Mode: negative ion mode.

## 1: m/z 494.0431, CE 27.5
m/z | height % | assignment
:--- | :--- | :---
59.0138 | 19 | C2H3O2-
74.9910 | 23 | C2H3OS-
79.9574 | 9 | 
95.9525 | 43 | 
96.9602 | 100 | HO4S-
103.0039 | 4 | C3H3O4-
212.0024 | 13 | C8H6NO4S-
408.0430 | 16 | C14H18NO9S2- (C3H2O3 lost)
450.0533 | 19 | C16H20NO10S2- (CO2 lost)
494.0433 | 18 | C17H20NO12S2- (precursor)
Best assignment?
Likely formula C17H21NO12S2 ([M-H]-, ion C17H20NO12S2-). Estimated probability 0.99.
Possible structures for C17H21NO12S2 [M-H]- (probability): O=C(O)CC(=O)OCC1OC(SC(Cc2ccccc2)=NOS(=O)(=O)O)C(O)C(O)C1O (in silico): 21%; something else: 79%

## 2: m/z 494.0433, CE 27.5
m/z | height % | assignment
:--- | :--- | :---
59.0138 | 23 | C2H3O2-
61.9883 | 7 | 
74.9910 | 21 | C2H3OS-
79.9574 | 9 | 
95.9524 | 43 | 
96.9602 | 100 | HO4S-
212.0024 | 15 | C8H6NO4S-
408.0428 | 19 | C14H18NO9S2- (C3H2O3 lost)
450.0531 | 20 | C16H20NO10S2- (CO2 lost)
494.0430 | 19 | C17H20NO12S2- (precursor)
Best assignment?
Likely formula C17H21NO12S2 ([M-H]-, ion C17H20NO12S2-). Likely class: Carboxylic acids and derivatives. Estimated probability 0.99.
Possible structures for C17H21NO12S2 [M-H]- (probability): O=C(O)CC(=O)OCC1OC(SC(Cc2ccccc2)=NOS(=O)(=O)O)C(O)C(O)C1O (in silico): 21%; something else: 79%

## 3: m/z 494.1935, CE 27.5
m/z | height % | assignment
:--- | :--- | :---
59.0138 | 19 | C2H3O2-
61.9884 | 8 | 
267.1137 | 13 | C16H15N2O2-
282.1010 | 6 | 
374.1869 | 6 | C23H24N3O2- (C3H4O5 lost)
418.1773 | 92 | C24H24N3O4- (C2H4O3 lost)
419.1795 | 17 | 
462.1671 | 100 | C25H24N3O6- (CH4O lost)
463.1699 | 15 | 
494.1932 | 22 | C26H28N3O7- (precursor)
Which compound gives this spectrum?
Likely formula C26H29N3O7 ([M-H]-, ion C26H28N3O7-). Estimated probability 0.99.

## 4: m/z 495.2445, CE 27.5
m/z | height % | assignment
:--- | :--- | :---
57.0345 | 6 | C3H5O-
59.0138 | 100 | C2H3O2-
61.9883 | 7 | 
71.0139 | 12 | C3H3O2-
101.0245 | 8 | C4H5O3-
103.0402 | 98 | C4H7O3-
113.0246 | 6 | C5H5O3-
296.1164 | 7 | 
420.1924 | 10 | 
464.1826 | 19 | 
Which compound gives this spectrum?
The ion is C22H39O12-. Estimated probability 0.99.

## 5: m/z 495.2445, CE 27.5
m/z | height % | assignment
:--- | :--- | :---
57.0345 | 6 | C3H5O-
59.0138 | 100 | C2H3O2-
61.9883 | 7 | 
71.0139 | 12 | C3H3O2-
101.0245 | 8 | C4H5O3-
103.0402 | 98 | C4H7O3-
113.0246 | 6 | C5H5O3-
296.1164 | 7 | 
420.1924 | 10 | 
464.1826 | 19 | 
Identity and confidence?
The ion is C22H39O12-. Estimated probability 0.99.

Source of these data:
Source given for the study: Carica papaya
Acquired on: Q Exactive
Data set: Reference metabolome of Carica papaya, several tissues, redundant spectra removed
